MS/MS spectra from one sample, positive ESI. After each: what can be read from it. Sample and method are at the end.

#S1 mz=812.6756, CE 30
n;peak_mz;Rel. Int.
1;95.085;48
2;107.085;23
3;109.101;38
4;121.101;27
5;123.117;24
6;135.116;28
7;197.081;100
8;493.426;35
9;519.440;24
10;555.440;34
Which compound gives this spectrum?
The ion is C51H90NO6+. Likely class: Glycerolipids. Observed at 19.5 min.
Peaks:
95.085 = C7H11+
107.085 = C8H11+
109.101 = C8H13+
121.101 = C9H13+
123.117 = C9H15+
135.116 = C10H15+
197.081 = C10H13O4+
493.426 = C34H55NO+•
519.440 = C33H59O4+
555.440 = C36H59O4+

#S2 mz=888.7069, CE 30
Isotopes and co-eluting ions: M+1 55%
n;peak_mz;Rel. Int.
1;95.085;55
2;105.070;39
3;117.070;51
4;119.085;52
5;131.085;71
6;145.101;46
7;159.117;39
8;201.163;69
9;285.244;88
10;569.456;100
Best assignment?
The ion is C57H94NO6+. Likely class: Glycerolipids. Observed at 19.6 min.
Peaks:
95.085 = C7H11+
105.070 = C8H9+
117.070 = C9H9+
119.085 = C9H11+
131.085 = C10H11+
145.101 = C11H13+
159.117 = C12H15+
201.163 = C15H21+
285.244 = C20H31N+•
569.456 = C37H61O4+

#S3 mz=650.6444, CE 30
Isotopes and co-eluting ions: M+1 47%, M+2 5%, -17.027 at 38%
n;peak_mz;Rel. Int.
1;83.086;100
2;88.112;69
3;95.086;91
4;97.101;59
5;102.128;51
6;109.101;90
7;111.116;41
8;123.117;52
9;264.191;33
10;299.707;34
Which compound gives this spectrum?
The ion is C42H84NO3+. Observed at 19.6 min.
Peaks:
83.086 = C6H11+
95.086 = C7H11+
97.101 = C7H13+
109.101 = C8H13+
111.116 = C8H15+
123.117 = C9H15+

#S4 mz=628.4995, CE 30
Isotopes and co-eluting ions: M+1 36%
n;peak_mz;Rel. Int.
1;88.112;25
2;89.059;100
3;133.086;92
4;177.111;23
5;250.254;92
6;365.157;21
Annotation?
The ion is C32H70NO10+. Likely class: Organooxygen compounds. Observed at 19.5 min.
Peaks:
89.059 = C4H9O2+
133.086 = C6H13O3+
177.111 = C8H17O4+

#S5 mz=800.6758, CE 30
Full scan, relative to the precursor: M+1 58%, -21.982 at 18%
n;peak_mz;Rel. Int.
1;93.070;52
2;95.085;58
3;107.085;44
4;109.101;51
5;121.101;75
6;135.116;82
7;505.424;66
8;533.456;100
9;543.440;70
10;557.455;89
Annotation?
triacylglycerol; TG 47:5; C50H86O6; [M+NH4]+. Observed at 19.6 min.
Peaks:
93.070 = C7H9+
95.085 = C7H11+
107.085 = C8H11+
109.101 = C8H13+
121.101 = C9H13+
135.116 = C10H15+
505.424 = C32H57O4+
533.456 = C34H61O4+
543.440 = C35H59O4+
557.455 = C36H61O4+

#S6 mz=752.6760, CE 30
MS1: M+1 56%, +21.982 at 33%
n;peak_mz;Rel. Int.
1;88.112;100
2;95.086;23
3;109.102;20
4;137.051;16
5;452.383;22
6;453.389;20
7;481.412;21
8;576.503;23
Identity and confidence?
The ion is C46H90NO6+. Likely class: Glycerolipids. Observed at 19.6 min.
Peaks:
95.086 = C7H11+
109.102 = C8H13+

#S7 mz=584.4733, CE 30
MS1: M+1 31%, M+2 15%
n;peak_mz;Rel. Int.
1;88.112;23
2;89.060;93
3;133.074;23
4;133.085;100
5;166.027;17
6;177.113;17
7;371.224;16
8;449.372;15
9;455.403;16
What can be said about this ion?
The ion is C30H66NO9+. Likely class: Organooxygen compounds. Observed at 19.7 min.
Peaks:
89.060 = C4H9O2+
133.085 = C6H13O3+
177.113 = C8H17O4+

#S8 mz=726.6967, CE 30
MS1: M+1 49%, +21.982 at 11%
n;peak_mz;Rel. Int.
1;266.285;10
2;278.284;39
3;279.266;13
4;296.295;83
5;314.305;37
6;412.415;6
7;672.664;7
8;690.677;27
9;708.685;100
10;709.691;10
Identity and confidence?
[M+H]+ of Cer 45:0;O4, C45H91NO5. Observed at 19.5 min.
Peaks:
278.284 = C19H36N+
296.295 = C19H38NO+
314.305 = C19H40NO2+
412.415 = C26H54NO2+
672.664 = C45H86NO2+
708.685 = C45H90NO4+

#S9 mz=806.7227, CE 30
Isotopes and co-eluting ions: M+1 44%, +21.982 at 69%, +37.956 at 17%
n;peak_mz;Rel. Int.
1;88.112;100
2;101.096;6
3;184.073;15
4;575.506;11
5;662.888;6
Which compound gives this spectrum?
The ion is C50H96NO6+. Likely class: Glycerolipids. Observed at 19.6 min.
Peaks:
101.096 = C6H13O+
184.073 = C9H12O4+•

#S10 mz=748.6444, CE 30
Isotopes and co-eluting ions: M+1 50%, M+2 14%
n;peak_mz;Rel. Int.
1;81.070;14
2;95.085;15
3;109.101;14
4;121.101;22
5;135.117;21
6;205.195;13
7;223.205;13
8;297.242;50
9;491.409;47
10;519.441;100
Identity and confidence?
Lipid: TG 43:3 (C46H82O6, [M+NH4]+). Observed at 19.5 min.
Peaks:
81.070 = C6H9+
95.085 = C7H11+
109.101 = C8H13+
121.101 = C9H13+
135.117 = C10H15+
205.195 = C15H25+
223.205 = C15H27O+
297.242 = C18H33O3+
491.409 = C31H55O4+
519.441 = C33H59O4+

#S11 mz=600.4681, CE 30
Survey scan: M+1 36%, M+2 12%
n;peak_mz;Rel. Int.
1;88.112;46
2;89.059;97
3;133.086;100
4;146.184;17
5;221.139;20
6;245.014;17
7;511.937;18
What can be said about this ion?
The ion is C30H66NO10+. Likely class: Organooxygen compounds. Observed at 19.6 min.
Peaks:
89.059 = C4H9O2+
133.086 = C6H13O3+
221.139 = C10H21O5+

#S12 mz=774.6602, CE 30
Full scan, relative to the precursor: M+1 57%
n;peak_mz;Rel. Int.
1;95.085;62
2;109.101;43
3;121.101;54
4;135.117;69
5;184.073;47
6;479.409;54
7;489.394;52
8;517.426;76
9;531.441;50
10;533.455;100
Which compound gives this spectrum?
Level 3: TG 45:4 | C48H84O6 | [M+NH4]+. Observed at 19.5 min.
Peaks:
95.085 = C7H11+
109.101 = C8H13+
121.101 = C9H13+
135.117 = C10H15+
479.409 = C30H55O4+
489.394 = C31H53O4+
517.426 = C33H57O4+
531.441 = C34H59O4+
533.455 = C34H61O4+

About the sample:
Sample origin: Caenorhabditis elegans
Acquired on: Thermo Orbitrap ID-X Tribrid
Study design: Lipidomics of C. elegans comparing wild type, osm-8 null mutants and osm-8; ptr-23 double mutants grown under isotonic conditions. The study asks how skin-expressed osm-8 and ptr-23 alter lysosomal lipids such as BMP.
This injection: material: whole worms (day 1 adults); time: day 1 adult; medium: NGM plates with OP50, 51 mM NaCl; method: positive mode lipidomics, C18; genotype: osm-8(dr170) ptr-23(dr180) double mutant
Dataset: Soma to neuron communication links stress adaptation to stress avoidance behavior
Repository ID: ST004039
